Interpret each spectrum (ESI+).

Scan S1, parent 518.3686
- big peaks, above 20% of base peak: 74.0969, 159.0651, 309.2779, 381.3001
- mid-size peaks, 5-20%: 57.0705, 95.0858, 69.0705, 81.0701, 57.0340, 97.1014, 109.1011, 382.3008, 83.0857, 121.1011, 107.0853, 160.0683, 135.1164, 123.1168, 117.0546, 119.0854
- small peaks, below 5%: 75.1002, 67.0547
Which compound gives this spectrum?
The ion is C27H52NO8+. It comes off at 10.5 min.
Assigned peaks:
m/z 57.0340 C3H5O+
m/z 57.0705 C4H9+
m/z 67.0547 C5H7+
m/z 69.0705 C5H9+
m/z 81.0701 C6H9+
m/z 83.0857 C6H11+
m/z 95.0858 C7H11+
m/z 97.1014 C7H13+
m/z 107.0853 C8H11+
m/z 109.1011 C8H13+
m/z 117.0546 C5H9O3+
m/z 119.0854 C9H11+
m/z 123.1168 C9H15+
m/z 135.1164 C10H15+
m/z 159.0651 C7H11O4+
m/z 381.3001 C23H41O4+ (C4H11NO4 lost)

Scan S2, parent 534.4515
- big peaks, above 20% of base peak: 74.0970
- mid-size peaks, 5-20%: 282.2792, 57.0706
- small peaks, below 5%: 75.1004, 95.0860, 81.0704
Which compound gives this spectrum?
The ion is C33H60NO4+. It comes off at 10.5 min.
Assigned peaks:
m/z 57.0706 C4H9+
m/z 282.2792 C18H36NO+

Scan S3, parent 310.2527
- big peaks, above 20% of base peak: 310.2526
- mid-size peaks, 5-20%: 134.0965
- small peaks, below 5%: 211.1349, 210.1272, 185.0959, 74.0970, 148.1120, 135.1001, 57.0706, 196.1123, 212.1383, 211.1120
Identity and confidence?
The ion is C22H32N+. It comes off at 10.5 min.
Assigned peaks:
m/z 57.0706 C4H9+
m/z 74.0970 C4H12N+
m/z 134.0965 C9H12N+ (C13H20 lost)
m/z 148.1120 C10H14N+ (C12H18 lost)
m/z 196.1123 C14H14N+ (C8H18 lost)
m/z 210.1272 C15H16N+ (C7H16 lost)
m/z 310.2526 C22H32N+ precursor

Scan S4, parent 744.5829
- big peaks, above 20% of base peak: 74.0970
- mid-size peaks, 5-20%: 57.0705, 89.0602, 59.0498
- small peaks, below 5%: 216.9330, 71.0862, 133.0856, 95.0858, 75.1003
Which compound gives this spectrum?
The ion is C38H82NO12+. It comes off at 10.5 min.
Assigned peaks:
m/z 57.0705 C4H9+
m/z 59.0498 C3H7O+
m/z 71.0862 C5H11+
m/z 89.0602 C4H9O2+

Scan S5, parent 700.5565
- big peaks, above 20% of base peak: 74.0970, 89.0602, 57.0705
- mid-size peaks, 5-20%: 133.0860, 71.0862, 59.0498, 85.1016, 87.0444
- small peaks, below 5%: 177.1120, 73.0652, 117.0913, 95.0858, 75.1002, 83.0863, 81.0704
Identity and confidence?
The ion is C36H78NO11+. Likely class: Organooxygen compounds. It comes off at 10.5 min.
Assigned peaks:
m/z 57.0705 C4H9+
m/z 59.0498 C3H7O+
m/z 71.0862 C5H11+
m/z 73.0652 C4H9O+
m/z 85.1016 C6H13+
m/z 87.0444 C4H7O2+
m/z 89.0602 C4H9O2+
m/z 117.0913 C6H13O2+
m/z 177.1120 C8H17O4+

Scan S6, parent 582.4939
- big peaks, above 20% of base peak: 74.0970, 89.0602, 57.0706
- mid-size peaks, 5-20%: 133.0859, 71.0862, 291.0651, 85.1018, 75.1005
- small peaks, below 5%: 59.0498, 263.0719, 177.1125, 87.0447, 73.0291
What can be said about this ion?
The ion is C31H68NO8+. Likely class: Organooxygen compounds. It comes off at 10.6 min.
Assigned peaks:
m/z 57.0706 C4H9+
m/z 59.0498 C3H7O+
m/z 71.0862 C5H11+
m/z 85.1018 C6H13+

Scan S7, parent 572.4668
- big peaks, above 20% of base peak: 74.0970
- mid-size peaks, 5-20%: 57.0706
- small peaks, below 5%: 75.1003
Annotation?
The ion is C36H62NO4+. It comes off at 10.6 min.
Assigned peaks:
m/z 57.0706 C4H9+

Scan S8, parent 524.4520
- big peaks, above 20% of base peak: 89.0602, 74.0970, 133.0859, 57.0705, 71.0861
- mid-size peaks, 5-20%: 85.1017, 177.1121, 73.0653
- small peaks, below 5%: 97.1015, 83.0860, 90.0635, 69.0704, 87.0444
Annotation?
The ion is C28H62NO7+. Likely class: Organooxygen compounds. It comes off at 10.6 min.
Assigned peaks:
m/z 57.0705 C4H9+
m/z 71.0861 C5H11+
m/z 73.0653 C4H9O+
m/z 83.0860 C6H11+
m/z 85.1017 C6H13+
m/z 97.1015 C7H13+

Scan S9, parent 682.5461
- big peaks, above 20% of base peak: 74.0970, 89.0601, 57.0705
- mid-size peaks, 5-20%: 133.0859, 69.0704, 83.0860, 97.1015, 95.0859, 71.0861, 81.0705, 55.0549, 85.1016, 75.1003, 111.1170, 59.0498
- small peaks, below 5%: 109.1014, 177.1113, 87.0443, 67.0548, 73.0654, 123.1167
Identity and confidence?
The ion is C36H76NO10+. Another ion of the same compound would help confirm this. It comes off at 10.6 min.
Assigned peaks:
m/z 55.0549 C4H7+
m/z 57.0705 C4H9+
m/z 59.0498 C3H7O+
m/z 69.0704 C5H9+
m/z 71.0861 C5H11+
m/z 74.0970 C4H12N+
m/z 81.0705 C6H9+
m/z 83.0860 C6H11+
m/z 85.1016 C6H13+
m/z 87.0443 C4H7O2+
m/z 95.0859 C7H11+
m/z 97.1015 C7H13+
m/z 109.1014 C8H13+
m/z 111.1170 C8H15+

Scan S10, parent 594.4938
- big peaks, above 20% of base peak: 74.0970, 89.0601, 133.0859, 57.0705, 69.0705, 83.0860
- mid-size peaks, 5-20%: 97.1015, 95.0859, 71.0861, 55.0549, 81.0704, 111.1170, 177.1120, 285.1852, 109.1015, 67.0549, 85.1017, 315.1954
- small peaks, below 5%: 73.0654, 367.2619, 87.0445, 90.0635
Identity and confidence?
The ion is C32H68NO8+. Likely class: Organooxygen compounds. It comes off at 10.6 min.
Assigned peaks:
m/z 55.0549 C4H7+
m/z 57.0705 C4H9+
m/z 67.0549 C5H7+
m/z 69.0705 C5H9+
m/z 71.0861 C5H11+
m/z 73.0654 C4H9O+
m/z 81.0704 C6H9+
m/z 83.0860 C6H11+
m/z 85.1017 C6H13+
m/z 87.0445 C4H7O2+
m/z 95.0859 C7H11+
m/z 97.1015 C7H13+
m/z 109.1015 C8H13+
m/z 111.1170 C8H15+
m/z 285.1852 C19H25O2+

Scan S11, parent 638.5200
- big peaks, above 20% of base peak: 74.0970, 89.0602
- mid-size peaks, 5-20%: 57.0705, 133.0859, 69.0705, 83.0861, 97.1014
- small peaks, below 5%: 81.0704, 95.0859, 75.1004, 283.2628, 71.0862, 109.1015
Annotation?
The ion is C34H72NO9+. Likely class: Organooxygen compounds. It comes off at 10.6 min.
Assigned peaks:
m/z 57.0705 C4H9+
m/z 69.0705 C5H9+
m/z 81.0704 C6H9+
m/z 83.0861 C6H11+
m/z 95.0859 C7H11+
m/z 97.1014 C7H13+

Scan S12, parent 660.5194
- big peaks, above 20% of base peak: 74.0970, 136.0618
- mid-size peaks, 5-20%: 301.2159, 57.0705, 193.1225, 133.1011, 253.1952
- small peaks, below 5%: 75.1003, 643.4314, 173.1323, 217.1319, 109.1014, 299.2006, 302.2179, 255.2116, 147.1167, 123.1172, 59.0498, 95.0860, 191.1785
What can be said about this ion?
The ion is C40H70NO6+. It comes off at 10.6 min.
Assigned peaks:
m/z 57.0705 C4H9+
m/z 173.1323 C13H17+
m/z 193.1225 C12H17O2+
m/z 253.1952 C19H25+
m/z 301.2159 C20H29O2+

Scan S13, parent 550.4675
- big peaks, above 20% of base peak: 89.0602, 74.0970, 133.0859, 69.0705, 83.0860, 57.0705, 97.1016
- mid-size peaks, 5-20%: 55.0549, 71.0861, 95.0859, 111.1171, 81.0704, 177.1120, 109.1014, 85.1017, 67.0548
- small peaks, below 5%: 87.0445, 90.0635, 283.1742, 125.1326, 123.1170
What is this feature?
The ion is C30H64NO7+. Likely class: Organooxygen compounds. It comes off at 10.6 min.
Assigned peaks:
m/z 55.0549 C4H7+
m/z 57.0705 C4H9+
m/z 67.0548 C5H7+
m/z 69.0705 C5H9+
m/z 71.0861 C5H11+
m/z 81.0704 C6H9+
m/z 83.0860 C6H11+
m/z 85.1017 C6H13+
m/z 87.0445 C4H7O2+
m/z 95.0859 C7H11+
m/z 97.1016 C7H13+
m/z 109.1014 C8H13+
m/z 111.1171 C8H15+

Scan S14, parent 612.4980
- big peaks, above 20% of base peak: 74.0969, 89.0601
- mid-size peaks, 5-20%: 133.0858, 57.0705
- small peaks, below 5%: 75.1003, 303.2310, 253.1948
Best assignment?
The ion is C39H66NO4+. It comes off at 10.7 min.
Assigned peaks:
m/z 57.0705 C4H9+

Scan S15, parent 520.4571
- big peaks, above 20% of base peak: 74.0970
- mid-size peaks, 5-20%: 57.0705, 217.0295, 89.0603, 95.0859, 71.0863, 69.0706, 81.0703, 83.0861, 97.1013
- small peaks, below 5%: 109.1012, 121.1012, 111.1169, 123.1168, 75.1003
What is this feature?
The ion is C29H62NO6+. Another ion of the same compound would help confirm this. It comes off at 10.8 min.
Assigned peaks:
m/z 57.0705 C4H9+
m/z 69.0706 C5H9+
m/z 71.0863 C5H11+
m/z 74.0970 C4H12N+
m/z 81.0703 C6H9+
m/z 83.0861 C6H11+
m/z 95.0859 C7H11+
m/z 97.1013 C7H13+
m/z 109.1012 C8H13+

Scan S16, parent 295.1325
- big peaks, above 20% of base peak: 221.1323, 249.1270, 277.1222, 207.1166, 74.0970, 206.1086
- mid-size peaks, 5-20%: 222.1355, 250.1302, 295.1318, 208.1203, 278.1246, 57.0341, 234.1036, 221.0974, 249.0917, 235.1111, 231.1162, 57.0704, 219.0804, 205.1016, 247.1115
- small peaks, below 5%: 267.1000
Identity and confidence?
C19H19O3+; most likely C19H18O3 as [M+H]+. No structure assigned. It comes off at 10.9 min.
Assigned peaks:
m/z 57.0341 C3H5O+
m/z 57.0704 C4H9+
m/z 205.1016 C16H13+ (C3H6O3 lost)
m/z 206.1086 C16H14+•
m/z 207.1166 C16H15+ (C3H4O3 lost)
m/z 219.0804 C16H11O+ (C3H8O2 lost)
m/z 221.0974 C16H13O+ (C3H6O2 lost)
m/z 221.1323 C17H17+ (C2H2O3 lost)
m/z 231.1162 C18H15+ (CH2O2 + H2O lost)
m/z 234.1036 C17H14O+•
m/z 235.1111 C17H15O+ (C2H4O2 lost)
m/z 247.1115 C18H15O+ (CH4O2 lost)
m/z 249.0917 C17H13O2+ (C2H6O lost)
m/z 249.1270 C18H17O+ (CH2O2 lost)
m/z 277.1222 C19H17O2+ (H2O lost)
m/z 295.1318 C19H19O3+ precursor
Candidates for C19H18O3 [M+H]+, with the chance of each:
Tanshinone Iia, Cc1coc2c1C(=O)C(=O)c1c-2ccc2c1CCCC2(C)C: 0.19
other: 0.81

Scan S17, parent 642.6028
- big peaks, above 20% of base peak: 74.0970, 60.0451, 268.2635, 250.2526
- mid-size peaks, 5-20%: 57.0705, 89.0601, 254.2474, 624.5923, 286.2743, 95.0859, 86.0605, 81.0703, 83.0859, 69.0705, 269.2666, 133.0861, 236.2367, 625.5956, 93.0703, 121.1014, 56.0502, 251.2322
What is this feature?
Lipid Cer 39:0;O4 (C39H79NO5, [M+H]+); chains and positions are not fixed. It comes off at 10.9 min.
Assigned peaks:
m/z 56.0502 C3H6N+
m/z 57.0705 C4H9+
m/z 60.0451 C2H6NO+
m/z 69.0705 C5H9+
m/z 74.0970 C4H12N+
m/z 81.0703 C6H9+
m/z 83.0859 C6H11+
m/z 86.0605 C4H8NO+
m/z 93.0703 C7H9+
m/z 95.0859 C7H11+
m/z 236.2367 C16H30N+
m/z 250.2526 C17H32N+
m/z 254.2474 C16H32NO+
m/z 268.2635 C17H34NO+
m/z 286.2743 C17H36NO2+
m/z 624.5923 C39H78NO4+ (H2O lost)

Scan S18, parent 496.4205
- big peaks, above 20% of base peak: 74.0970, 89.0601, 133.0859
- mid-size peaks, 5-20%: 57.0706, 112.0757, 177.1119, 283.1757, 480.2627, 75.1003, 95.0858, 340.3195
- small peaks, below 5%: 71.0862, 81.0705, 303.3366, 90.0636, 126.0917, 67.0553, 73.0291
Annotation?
The ion is C26H58NO7+. Likely class: Organooxygen compounds. It comes off at 10.9 min.
Assigned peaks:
m/z 57.0706 C4H9+
m/z 71.0862 C5H11+
m/z 81.0705 C6H9+
m/z 95.0858 C7H11+
m/z 283.1757 C12H27O7+

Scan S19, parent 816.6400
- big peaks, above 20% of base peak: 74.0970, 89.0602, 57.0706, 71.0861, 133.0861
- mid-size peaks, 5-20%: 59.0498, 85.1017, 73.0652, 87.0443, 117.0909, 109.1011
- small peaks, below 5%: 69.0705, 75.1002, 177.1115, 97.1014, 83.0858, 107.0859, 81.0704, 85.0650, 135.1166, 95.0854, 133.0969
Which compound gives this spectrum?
The ion is C42H90NO13+. Likely class: Organooxygen compounds. It comes off at 10.9 min.
Assigned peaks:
m/z 57.0706 C4H9+
m/z 59.0498 C3H7O+
m/z 69.0705 C5H9+
m/z 71.0861 C5H11+
m/z 73.0652 C4H9O+
m/z 85.1017 C6H13+
m/z 87.0443 C4H7O2+
m/z 89.0602 C4H9O2+
m/z 109.1011 C8H13+
m/z 117.0909 C6H13O2+
m/z 177.1115 C8H17O4+

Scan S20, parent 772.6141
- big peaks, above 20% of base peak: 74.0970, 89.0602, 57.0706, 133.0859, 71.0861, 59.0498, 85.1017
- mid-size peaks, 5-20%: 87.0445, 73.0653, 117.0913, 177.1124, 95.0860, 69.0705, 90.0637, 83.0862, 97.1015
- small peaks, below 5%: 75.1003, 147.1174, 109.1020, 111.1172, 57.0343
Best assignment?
The ion is C40H86NO12+. Likely class: Organooxygen compounds. It comes off at 11.0 min.
Assigned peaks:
m/z 57.0706 C4H9+
m/z 59.0498 C3H7O+
m/z 69.0705 C5H9+
m/z 71.0861 C5H11+
m/z 73.0653 C4H9O+
m/z 83.0862 C6H11+
m/z 85.1017 C6H13+
m/z 87.0445 C4H7O2+
m/z 89.0602 C4H9O2+
m/z 95.0860 C7H11+
m/z 97.1015 C7H13+
m/z 109.1020 C8H13+
m/z 117.0913 C6H13O2+
m/z 177.1124 C8H17O4+

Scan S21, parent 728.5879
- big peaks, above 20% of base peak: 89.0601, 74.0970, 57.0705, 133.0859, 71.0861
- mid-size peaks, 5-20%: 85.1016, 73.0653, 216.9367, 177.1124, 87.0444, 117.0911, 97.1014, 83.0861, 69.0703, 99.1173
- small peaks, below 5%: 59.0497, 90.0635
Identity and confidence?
The ion is C38H82NO11+. Likely class: Organooxygen compounds. It comes off at 11.0 min.
Assigned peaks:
m/z 57.0705 C4H9+
m/z 59.0497 C3H7O+
m/z 69.0703 C5H9+
m/z 71.0861 C5H11+
m/z 73.0653 C4H9O+
m/z 83.0861 C6H11+
m/z 85.1016 C6H13+
m/z 87.0444 C4H7O2+
m/z 97.1014 C7H13+
m/z 99.1173 C7H15+
m/z 117.0911 C6H13O2+

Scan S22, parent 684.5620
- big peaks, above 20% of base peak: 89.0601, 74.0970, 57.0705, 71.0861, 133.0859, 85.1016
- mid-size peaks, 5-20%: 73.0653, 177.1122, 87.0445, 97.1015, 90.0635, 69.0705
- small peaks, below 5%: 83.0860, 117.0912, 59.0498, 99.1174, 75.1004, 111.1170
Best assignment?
The ion is C36H78NO10+. Likely class: Organooxygen compounds. It comes off at 11.0 min.
Assigned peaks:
m/z 57.0705 C4H9+
m/z 59.0498 C3H7O+
m/z 69.0705 C5H9+
m/z 71.0861 C5H11+
m/z 73.0653 C4H9O+
m/z 83.0860 C6H11+
m/z 85.1016 C6H13+
m/z 87.0445 C4H7O2+
m/z 97.1015 C7H13+
m/z 117.0912 C6H13O2+

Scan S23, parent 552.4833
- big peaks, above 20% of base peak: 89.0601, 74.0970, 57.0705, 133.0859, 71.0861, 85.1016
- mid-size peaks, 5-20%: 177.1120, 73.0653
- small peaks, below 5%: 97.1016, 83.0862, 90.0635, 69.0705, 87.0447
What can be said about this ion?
The ion is C30H66NO7+. Likely class: Organooxygen compounds. It comes off at 11.0 min.
Assigned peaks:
m/z 57.0705 C4H9+
m/z 71.0861 C5H11+
m/z 73.0653 C4H9O+
m/z 83.0862 C6H11+
m/z 85.1016 C6H13+
m/z 97.1016 C7H13+

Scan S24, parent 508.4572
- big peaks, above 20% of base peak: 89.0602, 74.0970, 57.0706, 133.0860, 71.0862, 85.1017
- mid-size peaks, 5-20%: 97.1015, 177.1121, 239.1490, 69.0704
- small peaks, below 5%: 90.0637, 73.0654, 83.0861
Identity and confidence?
The ion is C28H62NO6+. Likely class: Organooxygen compounds. It comes off at 11.0 min.
Assigned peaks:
m/z 57.0706 C4H9+
m/z 69.0704 C5H9+
m/z 71.0862 C5H11+
m/z 73.0654 C4H9O+
m/z 85.1017 C6H13+
m/z 97.1015 C7H13+
m/z 239.1490 C10H23O6+

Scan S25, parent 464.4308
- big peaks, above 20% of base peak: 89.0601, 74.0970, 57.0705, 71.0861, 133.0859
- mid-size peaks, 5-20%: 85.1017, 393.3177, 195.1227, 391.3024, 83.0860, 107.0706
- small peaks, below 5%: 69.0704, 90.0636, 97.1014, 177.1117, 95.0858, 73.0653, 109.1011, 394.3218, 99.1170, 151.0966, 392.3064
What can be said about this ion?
The ion is C26H58NO5+. Likely class: Organooxygen compounds. It comes off at 11.0 min.
Assigned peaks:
m/z 57.0705 C4H9+
m/z 69.0704 C5H9+
m/z 71.0861 C5H11+
m/z 83.0860 C6H11+
m/z 85.1017 C6H13+
m/z 97.1014 C7H13+
m/z 107.0706 C4H11O3+
m/z 195.1227 C8H19O5+

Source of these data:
Source given for the study: environmental samples
Instrument: Q Exactive HF
Preparation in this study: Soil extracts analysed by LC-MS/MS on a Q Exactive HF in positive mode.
Method: positive mode LC-MS/MS, Q Exactive HF
Material: forest soil
Setting: forest
Data set: Tuebingen Forest Soil Meta-Metabolome
Keywords: Soil, Meta-Metabolome
Accession: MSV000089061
